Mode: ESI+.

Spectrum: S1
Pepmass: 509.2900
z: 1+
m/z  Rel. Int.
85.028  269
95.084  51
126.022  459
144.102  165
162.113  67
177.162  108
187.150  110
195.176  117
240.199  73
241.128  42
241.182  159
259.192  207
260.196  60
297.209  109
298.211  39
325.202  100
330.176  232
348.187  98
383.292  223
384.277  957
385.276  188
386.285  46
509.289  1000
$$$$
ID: Likely formula C23H44N2O8S ([M+H]+, ion C23H45N2O8S+). Observed at 4.1 min.
Annotated peaks: 509.289: C23H45N2O8S+ (precursor); 385.276: C22H41O3S+; 384.277: C21H38NO5+; 383.292: C21H39N2O4+; 348.187: C16H30NO5S+; 330.176: C16H28NO4S+; 325.202: C18H29O5+; 297.209: C17H29O4+; 259.192: C14H27O4+; 241.182: C14H25O3+; 195.176: C13H23O+; 187.150: C14H19+; 162.113: C7H16NO3+; 144.102: C7H14NO2+; 126.022: C2H8NO3S+; 85.028: C4H5O2+
Ranked candidates for C23H44N2O8S [M+H]+: C[N+](C)(C)CC(CC(=O)[O-])OC(=O)CCCCCCCCCCCCC(=O)NCCS(=O)(=O)O (in silico): 22%; not listed: 78%

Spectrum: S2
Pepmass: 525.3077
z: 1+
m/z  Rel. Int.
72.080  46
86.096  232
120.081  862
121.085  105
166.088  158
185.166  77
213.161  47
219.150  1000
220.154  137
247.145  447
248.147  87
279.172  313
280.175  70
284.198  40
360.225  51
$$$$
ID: Likely formula C29H40N4O5 ([M+H]+, ion C29H41N4O5+). Observed at 4.1 min.
Annotated peaks: 284.198: C14H26N3O3+; 279.172: C15H23N2O3+; 247.145: C14H19N2O2+; 219.150: C13H19N2O+; 213.161: C11H21N2O2+; 185.166: C10H21N2O+; 120.081: C8H10N+; 86.096: C5H12N+; 72.080: C4H10N+
Ranked candidates for C29H40N4O5 [M+H]+: CC(C)CC(NC(=O)C(NC(=O)C(N)Cc1ccccc1)C(C)C)C(=O)NC(Cc1ccccc1)C(=O)O (in silico): 18%; CCC(C)C(NC(=O)C(NC(=O)C(N)Cc1ccccc1)C(C)C)C(=O)NC(Cc1ccccc1)C(=O)O (in silico): 5%; not listed: 77%

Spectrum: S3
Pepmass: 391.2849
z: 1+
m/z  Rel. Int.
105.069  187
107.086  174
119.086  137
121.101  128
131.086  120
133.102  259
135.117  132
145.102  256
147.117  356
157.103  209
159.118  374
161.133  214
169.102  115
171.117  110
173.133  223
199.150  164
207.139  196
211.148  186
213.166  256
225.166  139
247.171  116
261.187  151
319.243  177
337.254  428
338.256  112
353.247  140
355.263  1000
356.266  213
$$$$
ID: Likely formula C24H38O4 ([M+H]+, ion C24H39O4+). Observed at 4.2 min.
Annotated peaks: 355.263: C24H35O2+ (2 H2O lost); 337.254: C24H33O+ (3 H2O lost); 319.243: C24H31+ (H8O4 lost); 261.187: C17H25O2+; 247.171: C16H23O2+; 213.166: C16H21+; 211.148: C16H19+; 207.139: C13H19O2+; 199.150: C15H19+; 173.133: C13H17+; 171.117: C13H15+; 169.102: C13H13+; 161.133: C12H17+; 159.118: C12H15+; 147.117: C11H15+; 145.102: C11H13+; 135.117: C10H15+; 133.102: C10H13+; 131.086: C10H11+; 121.101: C9H13+; 119.086: C9H11+; 107.086: C8H11+; 105.069: C8H9+
Ranked candidates: CC(CCC(=O)O)C1CCC2C3CC(=O)C4CC(O)CCC4(C)C3CCC12C as [M+H]+: 16%; 3beta,7beta-Dihydroxychol-5-en-24-oic Acid, CC(CCC(=O)O)C1CCC2C3C(O)C=C4CC(O)CCC4(C)C3CCC12C as [M+H]+: 6%; Muricholic acid, CC(CCC(=O)O)C1CCC2C3C(O)C(O)C4CC(O)CCC4(C)C3CCC12C as [M+H-H2O]+: 4%; 12alpha-hydroxy-3-oxo-5beta-cholan-24-oate, CC(CCC(=O)O)C1CCC2C3CCC4CC(=O)CCC4(C)C3CC(O)C12C as [M+H]+: 4%; not listed: 70%

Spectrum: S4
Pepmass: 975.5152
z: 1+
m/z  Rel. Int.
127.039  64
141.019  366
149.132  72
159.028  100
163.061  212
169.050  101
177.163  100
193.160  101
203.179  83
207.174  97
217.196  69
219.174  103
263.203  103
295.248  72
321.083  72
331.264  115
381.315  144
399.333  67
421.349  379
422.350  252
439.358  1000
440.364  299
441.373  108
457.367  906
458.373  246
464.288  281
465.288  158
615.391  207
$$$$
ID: Likely formula C48H78O20 ([M+H]+, ion C48H79O20+). Observed at 4.3 min.
Annotated peaks: 615.391: C36H55O8+; 465.288: C26H41O7+; 457.367: C30H49O3+; 441.373: C30H49O2+; 439.358: C30H47O2+; 421.349: C30H45O+; 381.315: C27H41O+; 331.264: C22H35O2+; 321.083: C12H17O10+; 263.203: C17H27O2+; 219.174: C15H23O+; 217.196: C16H25+; 207.174: C14H23O+; 203.179: C15H23+; 193.160: C13H21O+; 177.163: C13H21+; 169.050: C8H9O4+; 163.061: C6H11O5+; 159.028: C6H7O5+; 149.132: C11H17+; 141.019: C6H5O4+; 127.039: C6H7O3+

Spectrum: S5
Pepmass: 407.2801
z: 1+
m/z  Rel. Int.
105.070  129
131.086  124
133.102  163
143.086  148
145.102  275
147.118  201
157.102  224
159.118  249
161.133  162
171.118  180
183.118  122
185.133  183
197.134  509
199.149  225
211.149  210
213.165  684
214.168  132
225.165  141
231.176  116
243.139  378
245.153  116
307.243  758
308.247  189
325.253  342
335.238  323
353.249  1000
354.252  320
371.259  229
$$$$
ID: Putatively 3-alpha-7-beta-12-keto (C24H38O5, [M+H]+): C1CC(O)CC2CC(O)C3C(CC(=O)C4(C)C(C(C)CCC(=O)O)CCC34)C12C. Observed at 4.4 min.
Annotated peaks: 371.259: C24H35O3+ (2 H2O lost); 353.249: C24H33O2+ (3 H2O lost); 335.238: C24H31O+ (H8O4 lost); 325.253: C23H33O+ (CH6O4 lost); 307.243: C23H31+; 245.153: C16H21O2+; 231.176: C16H23O+; 213.165: C16H21+; 211.149: C16H19+; 199.149: C15H19+; 197.134: C15H17+; 185.133: C14H17+; 183.118: C14H15+; 171.118: C13H15+; 161.133: C12H17+; 159.118: C12H15+; 157.102: C12H13+; 147.118: C11H15+; 145.102: C11H13+; 143.086: C11H11+; 133.102: C10H13+; 131.086: C10H11+; 105.070: C8H9+

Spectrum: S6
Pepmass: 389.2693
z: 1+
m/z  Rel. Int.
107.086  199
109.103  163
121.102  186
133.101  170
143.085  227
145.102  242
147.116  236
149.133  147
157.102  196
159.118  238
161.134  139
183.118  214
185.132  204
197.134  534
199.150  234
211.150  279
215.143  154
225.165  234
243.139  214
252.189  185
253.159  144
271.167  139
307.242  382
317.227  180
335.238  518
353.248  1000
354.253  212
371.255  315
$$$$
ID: The ion is C24H37O4+. Observed at 4.4 min.
Annotated peaks: 353.248: C24H33O2+ (2 H2O lost); 335.238: C24H31O+ (3 H2O lost); 317.227: C24H29+ (H8O4 lost); 307.242: C23H31+ (CH6O4 lost); 243.139: C16H19O2+; 225.165: C17H21+; 215.143: C15H19O+; 211.150: C16H19+; 199.150: C15H19+; 197.134: C15H17+; 185.132: C14H17+; 183.118: C14H15+; 161.134: C12H17+; 159.118: C12H15+; 157.102: C12H13+; 149.133: C11H17+; 147.116: C11H15+; 145.102: C11H13+; 143.085: C11H11+; 133.101: C10H13+; 121.102: C9H13+; 109.103: C8H13+; 107.086: C8H11+

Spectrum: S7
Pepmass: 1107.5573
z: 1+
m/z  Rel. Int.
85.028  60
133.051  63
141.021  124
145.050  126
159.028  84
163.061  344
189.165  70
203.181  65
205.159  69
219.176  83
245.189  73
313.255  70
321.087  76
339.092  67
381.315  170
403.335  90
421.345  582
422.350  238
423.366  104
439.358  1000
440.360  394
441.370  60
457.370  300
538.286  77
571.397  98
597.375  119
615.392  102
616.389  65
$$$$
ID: [M+H]+ of C53H86O24; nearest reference CC1(C)CC2C3=CCC4C5(C)CCC(OC6OC(C(=O)O)C(O)C(O)C6OC6OC(CO)C(O)C(O)C6O)C(C)(CO)C5CCC4(C)C3(C)CCC2(C)C(OC2OCC(O)C(OC3OC(CO)C(O)C(O)C3O)C2O)C1O, or a close isomer. Observed at 4.5 min.
Annotated peaks: 457.370: C30H49O3+; 439.358: C30H47O2+; 423.366: C30H47O+; 421.345: C30H45O+; 403.335: C30H43+; 381.315: C27H41O+; 339.092: C12H19O11+; 219.176: C15H23O+; 203.181: C15H23+; 189.165: C14H21+; 163.061: C6H11O5+; 159.028: C6H7O5+; 145.050: C6H9O4+; 85.028: C4H5O2+

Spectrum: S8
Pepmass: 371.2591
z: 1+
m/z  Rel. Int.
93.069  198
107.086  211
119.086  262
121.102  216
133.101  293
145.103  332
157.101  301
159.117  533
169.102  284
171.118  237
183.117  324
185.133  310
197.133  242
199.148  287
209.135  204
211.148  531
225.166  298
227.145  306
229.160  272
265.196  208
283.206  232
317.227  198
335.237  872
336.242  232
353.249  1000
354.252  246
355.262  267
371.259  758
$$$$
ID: Ion formula probably C24H35O3+. Observed at 4.5 min.
Annotated peaks: 371.259: C24H35O3+ (precursor); 353.249: C24H33O2+ (H2O lost); 335.237: C24H31O+ (2 H2O lost); 317.227: C24H29+ (3 H2O lost); 283.206: C20H27O+ (C4H8O2 lost); 265.196: C20H25+; 229.160: C16H21O+; 227.145: C16H19O+; 225.166: C17H21+; 211.148: C16H19+; 209.135: C16H17+; 199.148: C15H19+; 197.133: C15H17+; 185.133: C14H17+; 183.117: C14H15+; 171.118: C13H15+; 169.102: C13H13+; 159.117: C12H15+; 157.101: C12H13+; 145.103: C11H13+; 133.101: C10H13+; 121.102: C9H13+; 119.086: C9H11+; 107.086: C8H11+; 93.069: C7H9+

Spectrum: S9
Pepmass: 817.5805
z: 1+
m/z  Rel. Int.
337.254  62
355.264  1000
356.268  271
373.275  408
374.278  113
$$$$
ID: Ion formula probably C48H81O10+. Observed at 4.5 min.
Annotated peaks: 373.275: C24H37O3+; 355.264: C24H35O2+; 337.254: C24H33O+
Ranked candidates for C24H40O5 [2M+H]+: cholic acid, CC(CCC(=O)O)C1CCC2C3C(O)CC4CC(O)CCC4(C)C3CC(O)C12C: 30%; not listed: 70%

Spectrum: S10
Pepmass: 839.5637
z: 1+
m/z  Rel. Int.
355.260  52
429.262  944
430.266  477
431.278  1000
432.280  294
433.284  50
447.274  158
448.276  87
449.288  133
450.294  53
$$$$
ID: The ion is C48H80NaO10+. Observed at 4.6 min.
Annotated peaks: 355.260: C22H36NaO2+

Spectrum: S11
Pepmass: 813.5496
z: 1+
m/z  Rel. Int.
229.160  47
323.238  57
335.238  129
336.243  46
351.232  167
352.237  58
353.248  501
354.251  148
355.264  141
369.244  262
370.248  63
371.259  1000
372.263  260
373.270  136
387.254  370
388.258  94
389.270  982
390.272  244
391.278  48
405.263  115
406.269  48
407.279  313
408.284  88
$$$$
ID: The ion is C48H77O10+. Observed at 4.6 min.
Annotated peaks: 407.279: C24H39O5+; 405.263: C24H37O5+; 389.270: C24H37O4+; 387.254: C24H35O4+; 371.259: C24H35O3+; 369.244: C24H33O3+; 355.264: C24H35O2+; 353.248: C24H33O2+; 351.232: C24H31O2+; 335.238: C24H31O+; 323.238: C23H31O+; 229.160: C16H21O+

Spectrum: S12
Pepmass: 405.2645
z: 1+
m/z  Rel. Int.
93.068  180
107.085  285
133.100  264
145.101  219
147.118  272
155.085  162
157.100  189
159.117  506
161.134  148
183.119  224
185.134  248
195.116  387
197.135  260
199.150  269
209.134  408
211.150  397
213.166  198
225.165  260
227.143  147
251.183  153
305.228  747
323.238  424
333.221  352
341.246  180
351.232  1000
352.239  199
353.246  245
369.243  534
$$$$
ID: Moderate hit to 3a-7,12-diketo-cholanic-acid, CC(CCC(=O)O)C1CCC2C3C(=O)CC4CC(O)CCC4(C)C3CC(=O)C12C; C24H36O5 as [M+H]+. The formula is firmer than the structure. Observed at 4.6 min.
Annotated peaks: 369.243: C24H33O3+ (2 H2O lost); 351.232: C24H31O2+ (3 H2O lost); 341.246: C23H33O2+ (CH2O2 + H2O lost); 333.221: C24H29O+ (H8O4 lost); 323.238: C23H31O+ (CH6O4 lost); 305.228: C23H29+; 227.143: C16H19O+; 211.150: C16H19+; 209.134: C16H17+; 199.150: C15H19+; 195.116: C15H15+; 185.134: C14H17+; 183.119: C14H15+; 161.134: C12H17+; 159.117: C12H15+; 155.085: C12H11+; 147.118: C11H15+; 145.101: C11H13+; 133.100: C10H13+; 107.085: C8H11+

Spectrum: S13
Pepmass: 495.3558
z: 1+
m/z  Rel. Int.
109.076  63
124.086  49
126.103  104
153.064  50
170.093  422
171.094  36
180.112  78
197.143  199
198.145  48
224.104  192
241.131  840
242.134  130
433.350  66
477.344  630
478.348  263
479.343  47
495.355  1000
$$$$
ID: Likely formula C26H46N4O5 ([M+H]+, ion C26H47N4O5+). Observed at 4.7 min.
Annotated peaks: 495.355: C26H47N4O5+ (precursor); 477.344: C26H45N4O4+ (H2O lost); 241.131: C10H17N4O3+; 224.104: C10H14N3O3+; 170.093: C7H12N3O2+; 126.103: C6H12N3+; 124.086: C6H10N3+; 109.076: C6H9N2+
Ranked candidates for C26H46N4O5 [M+H]+: CCCCCCCCCCCCCC(O)CC(=O)NCCC(=O)NC(Cc1cncn1C)C(=O)O (in silico): 6%; Cn1cncc1CC(NC(=O)CCNC(=O)CCCCCCCCCCCCCCCO)C(=O)O (in silico): 4%; not listed: 90%

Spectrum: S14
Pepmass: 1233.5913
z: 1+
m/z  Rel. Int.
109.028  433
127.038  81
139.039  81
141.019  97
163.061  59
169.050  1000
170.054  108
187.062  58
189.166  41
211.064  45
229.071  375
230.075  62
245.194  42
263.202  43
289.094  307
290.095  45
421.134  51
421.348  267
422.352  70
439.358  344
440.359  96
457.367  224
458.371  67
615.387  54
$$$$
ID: The ion is C59H93O27+. Likely class: Organooxygen compounds. Observed at 4.7 min.
Annotated peaks: 457.367: C30H49O3+; 439.358: C30H47O2+; 421.348: C30H45O+; 421.134: C17H25O12+; 289.094: C12H17O8+; 263.202: C17H27O2+; 229.071: C10H13O6+; 187.062: C8H11O5+; 169.050: C8H9O4+; 163.061: C6H11O5+; 141.019: C6H5O4+; 139.039: C7H7O3+; 127.038: C6H7O3+; 109.028: C6H5O2+

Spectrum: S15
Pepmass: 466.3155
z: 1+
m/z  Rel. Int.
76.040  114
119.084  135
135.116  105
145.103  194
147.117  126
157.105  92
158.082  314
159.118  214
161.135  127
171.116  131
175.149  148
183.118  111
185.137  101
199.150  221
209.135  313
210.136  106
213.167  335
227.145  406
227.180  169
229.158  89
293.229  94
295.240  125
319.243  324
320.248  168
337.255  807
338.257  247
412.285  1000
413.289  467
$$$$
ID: C26H43NO6, [M+H]+: glycocholic acid or an isomer (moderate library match). CC(CCC(=O)NCC(=O)O)C1CCC2C3C(O)CC4CC(O)CCC4(C)C3CC(O)C12C. Observed at 4.7 min.
Annotated peaks: 412.285: C26H38NO3+ (3 H2O lost); 337.255: C24H33O+; 319.243: C24H31+; 229.158: C16H21O+; 227.180: C17H23+; 227.145: C16H19O+; 209.135: C16H17+; 199.150: C15H19+; 183.118: C14H15+; 171.116: C13H15+; 159.118: C12H15+; 158.082: C7H12NO3+; 147.117: C11H15+; 145.103: C11H13+; 135.116: C10H15+

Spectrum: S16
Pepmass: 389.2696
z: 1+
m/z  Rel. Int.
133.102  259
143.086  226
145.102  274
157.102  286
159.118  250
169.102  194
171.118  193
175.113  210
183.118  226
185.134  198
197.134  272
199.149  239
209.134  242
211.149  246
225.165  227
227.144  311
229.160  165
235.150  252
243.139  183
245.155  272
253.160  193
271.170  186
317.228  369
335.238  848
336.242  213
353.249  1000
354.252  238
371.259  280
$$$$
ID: The ion is C24H37O4+. Likely class: Steroids and steroid derivatives. Possibly formed in the source. Observed at 4.8 min.
Annotated peaks: 371.259: C24H35O3+ (H2O lost); 353.249: C24H33O2+ (2 H2O lost); 335.238: C24H31O+ (3 H2O lost); 317.228: C24H29+ (H8O4 lost); 271.170: C18H23O2+; 245.155: C16H21O2+; 243.139: C16H19O2+; 229.160: C16H21O+; 227.144: C16H19O+; 225.165: C17H21+; 211.149: C16H19+; 209.134: C16H17+; 199.149: C15H19+; 197.134: C15H17+; 185.134: C14H17+; 183.118: C14H15+; 175.113: C12H15O+; 171.118: C13H15+; 169.102: C13H13+; 159.118: C12H15+; 157.102: C12H13+; 145.102: C11H13+; 143.086: C11H11+; 133.102: C10H13+

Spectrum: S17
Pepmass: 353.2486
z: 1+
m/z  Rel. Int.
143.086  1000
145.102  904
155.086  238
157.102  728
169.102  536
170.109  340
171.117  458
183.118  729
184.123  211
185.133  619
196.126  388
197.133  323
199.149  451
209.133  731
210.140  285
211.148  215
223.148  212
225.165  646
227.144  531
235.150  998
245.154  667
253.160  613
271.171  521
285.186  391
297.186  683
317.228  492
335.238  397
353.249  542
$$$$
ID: The ion is C24H33O2+. Likely class: Steroids and steroid derivatives. Observed at 4.8 min.
Annotated peaks: 353.249: C24H33O2+ (precursor); 335.238: C24H31O+ (H2O lost); 317.228: C24H29+ (2 H2O lost); 297.186: C20H25O2+ (C4H8 lost); 285.186: C19H25O2+ (C5H8 lost); 271.171: C18H23O2+ (C6H10 lost); 253.160: C18H21O+; 245.154: C16H21O2+; 235.150: C18H19+; 227.144: C16H19O+; 225.165: C17H21+; 223.148: C17H19+; 211.148: C16H19+; 209.133: C16H17+; 199.149: C15H19+; 197.133: C15H17+; 185.133: C14H17+; 183.118: C14H15+; 171.117: C13H15+; 169.102: C13H13+; 157.102: C12H13+; 155.086: C12H11+; 145.102: C11H13+; 143.086: C11H11+

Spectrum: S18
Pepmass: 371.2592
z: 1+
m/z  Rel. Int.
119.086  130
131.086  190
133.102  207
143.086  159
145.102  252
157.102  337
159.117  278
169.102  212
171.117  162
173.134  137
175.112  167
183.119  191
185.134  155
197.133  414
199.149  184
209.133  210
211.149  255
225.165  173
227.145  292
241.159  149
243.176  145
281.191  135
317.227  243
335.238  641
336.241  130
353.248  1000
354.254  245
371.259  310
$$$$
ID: The ion is C24H35O3+. Observed at 4.9 min.
Annotated peaks: 371.259: C24H35O3+ (precursor); 353.248: C24H33O2+ (H2O lost); 335.238: C24H31O+ (2 H2O lost); 317.227: C24H29+ (3 H2O lost); 281.191: C20H25O+ (C4H10O2 lost); 243.176: C17H23O+; 241.159: C17H21O+; 227.145: C16H19O+; 225.165: C17H21+; 211.149: C16H19+; 209.133: C16H17+; 199.149: C15H19+; 197.133: C15H17+; 185.134: C14H17+; 183.119: C14H15+; 175.112: C12H15O+; 173.134: C13H17+; 171.117: C13H15+; 169.102: C13H13+; 159.117: C12H15+; 157.102: C12H13+; 145.102: C11H13+; 143.086: C11H11+; 133.102: C10H13+; 131.086: C10H11+; 119.086: C9H11+

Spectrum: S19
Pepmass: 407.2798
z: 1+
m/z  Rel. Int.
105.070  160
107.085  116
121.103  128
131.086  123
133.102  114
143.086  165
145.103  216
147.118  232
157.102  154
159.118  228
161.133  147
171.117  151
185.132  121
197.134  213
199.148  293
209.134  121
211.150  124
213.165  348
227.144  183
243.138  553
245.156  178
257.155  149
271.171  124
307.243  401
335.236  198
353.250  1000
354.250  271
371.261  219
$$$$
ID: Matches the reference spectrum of 3-alpha-7-beta-12-keto. Formula C24H38O5, ion [M+H]+, structure CC(CCC(=O)O)C1CCC2C3C(O)CC4CC(O)CCC4(C)C3CC(=O)C12C. Observed at 4.9 min.
Annotated peaks: 371.261: C24H35O3+ (2 H2O lost); 353.250: C24H33O2+ (3 H2O lost); 335.236: C24H31O+ (H8O4 lost); 307.243: C23H31+; 245.156: C16H21O2+; 213.165: C16H21+; 211.150: C16H19+; 209.134: C16H17+; 199.148: C15H19+; 197.134: C15H17+; 185.132: C14H17+; 171.117: C13H15+; 161.133: C12H17+; 159.118: C12H15+; 157.102: C12H13+; 147.118: C11H15+; 145.103: C11H13+; 143.086: C11H11+; 133.102: C10H13+; 131.086: C10H11+; 121.103: C9H13+; 107.085: C8H11+; 105.070: C8H9+

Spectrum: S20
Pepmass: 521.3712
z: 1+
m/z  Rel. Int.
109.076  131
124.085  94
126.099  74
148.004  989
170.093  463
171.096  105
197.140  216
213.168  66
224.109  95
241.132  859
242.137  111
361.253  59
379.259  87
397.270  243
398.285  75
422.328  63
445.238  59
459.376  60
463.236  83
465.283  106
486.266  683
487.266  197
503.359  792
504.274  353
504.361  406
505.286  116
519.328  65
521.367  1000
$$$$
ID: Likely formula C28H48N4O5 ([M+H]+, ion C28H49N4O5+). Observed at 5.0 min.
Annotated peaks: 521.367: C28H49N4O5+ (precursor); 503.359: C28H47N4O4+ (H2O lost); 422.328: C25H44NO4+ (C3H5N3O lost); 397.270: C21H37N2O5+; 379.259: C21H35N2O4+; 224.109: C15H14NO+; 197.140: C9H17N4O+; 170.093: C7H12N3O2+; 109.076: C6H9N2+
Ranked candidates for C28H48N4O5 [M+H]+: CCCCCCC(O)CC=CCCCCCCCC(=O)NCCC(=O)NC(Cc1cncn1C)C(=O)O (in silico): 16%; not listed: 84%

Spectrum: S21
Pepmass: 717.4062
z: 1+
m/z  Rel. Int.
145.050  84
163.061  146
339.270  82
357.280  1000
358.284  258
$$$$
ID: The ion is C36H61O14+. Observed at 5.0 min.
Annotated peaks: 357.280: C24H37O2+; 339.270: C24H35O+; 163.061: C6H11O5+; 145.050: C6H9O4+

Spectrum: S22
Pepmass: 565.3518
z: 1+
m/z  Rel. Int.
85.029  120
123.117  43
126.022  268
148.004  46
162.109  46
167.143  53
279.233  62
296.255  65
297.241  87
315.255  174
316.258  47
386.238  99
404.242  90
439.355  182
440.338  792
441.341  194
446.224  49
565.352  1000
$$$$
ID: Likely formula C27H52N2O8S ([M+H]+, ion C27H53N2O8S+). Observed at 5.0 min.
Annotated peaks: 565.352: C27H53N2O8S+ (precursor); 440.338: C25H46NO5+; 439.355: C25H47N2O4+; 386.238: C20H36NO4S+; 315.255: C18H35O4+; 297.241: C18H33O3+; 279.233: C18H31O2+; 167.143: C11H19O+; 126.022: C2H8NO3S+; 123.117: C9H15+; 85.029: C4H5O2+
Ranked candidates for C27H52N2O8S [M+H]+: C[N+](C)(C)CC(CC(=O)[O-])OC(=O)CCCCCCCCCCCCCCCCC(=O)NCCS(=O)(=O)O (in silico): 22%; not listed: 78%

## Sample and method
Sample origin: Acinonyx jubatus
MS platform: maXis
Extract: 50% methanol
Material: feces
Method: C18 UHPLC, maXis Q-TOF, positive mode
Treatment: beef-only diet
Data set: SEED - Cheetah diet / livers necrosis study - Ion Identity Networking
